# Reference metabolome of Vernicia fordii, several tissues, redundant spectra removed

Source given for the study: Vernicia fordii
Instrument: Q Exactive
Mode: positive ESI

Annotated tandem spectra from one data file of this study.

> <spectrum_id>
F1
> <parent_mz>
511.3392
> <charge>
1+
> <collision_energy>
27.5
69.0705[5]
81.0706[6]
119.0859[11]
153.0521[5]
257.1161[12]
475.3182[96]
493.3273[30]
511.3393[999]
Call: Ion formula C30H48NaO5+; adduct and structure open. Confidence 0.95.
Annotated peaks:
69.0705: C5H9+
81.0706: C6H9+
119.0859: C9H11+
153.0521: C6H10NaO3+
511.3393: C30H48NaO5+ precursor

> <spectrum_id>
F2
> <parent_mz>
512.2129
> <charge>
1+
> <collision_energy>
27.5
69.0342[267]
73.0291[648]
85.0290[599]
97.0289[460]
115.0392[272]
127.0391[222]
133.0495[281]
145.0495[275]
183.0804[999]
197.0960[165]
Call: Ion C24H34NO11+, likely [M+NH4]+ of C24H30O11; structure open. Confidence 0.99.
Annotated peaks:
69.0342: C4H5O+
73.0291: C3H5O2+
85.0290: C4H5O2+
97.0289: C5H5O2+
115.0392: C5H7O3+
127.0391: C6H7O3+
133.0495: C5H9O4+
145.0495: C6H9O4+
183.0804: C13H11O+
197.0960: C14H13O+

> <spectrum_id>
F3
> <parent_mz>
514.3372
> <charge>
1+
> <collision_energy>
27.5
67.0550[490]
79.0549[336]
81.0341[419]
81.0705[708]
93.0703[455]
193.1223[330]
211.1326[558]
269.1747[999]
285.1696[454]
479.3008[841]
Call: Ion C27H48NO8+, likely [M+NH4]+ of C27H44O8; structure open. Confidence 0.97.
Annotated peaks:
67.0550: C5H7+
79.0549: C6H7+
81.0341: C5H5O+
81.0705: C6H9+
93.0703: C7H9+
193.1223: C12H17O2+
211.1326: C12H19O3+
269.1747: C15H25O4+
285.1696: C15H25O5+
479.3008: C27H43O7+

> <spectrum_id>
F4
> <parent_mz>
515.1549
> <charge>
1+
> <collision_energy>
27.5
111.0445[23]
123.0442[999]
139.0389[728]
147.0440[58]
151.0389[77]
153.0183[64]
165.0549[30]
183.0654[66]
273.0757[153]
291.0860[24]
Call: Tentative composition C26H27O11+. Class: Flavonoids. Confidence 0.83.
Annotated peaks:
123.0442: C7H7O2+
139.0389: C7H7O3+
147.0440: C9H7O2+
151.0389: C8H7O3+
153.0183: C7H5O4+
183.0654: C9H11O4+
273.0757: C15H13O5+

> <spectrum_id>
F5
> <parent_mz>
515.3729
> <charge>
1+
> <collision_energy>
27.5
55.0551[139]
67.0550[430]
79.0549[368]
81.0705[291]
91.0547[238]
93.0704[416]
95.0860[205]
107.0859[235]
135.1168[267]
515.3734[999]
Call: Ion formula C32H51O5+; adduct and structure open. Confidence 0.99.
Annotated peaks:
55.0551: C4H7+
67.0550: C5H7+
79.0549: C6H7+
81.0705: C6H9+
91.0547: C7H7+
93.0704: C7H9+
95.0860: C7H11+
107.0859: C8H11+
135.1168: C10H15+
515.3734: C32H51O5+ precursor
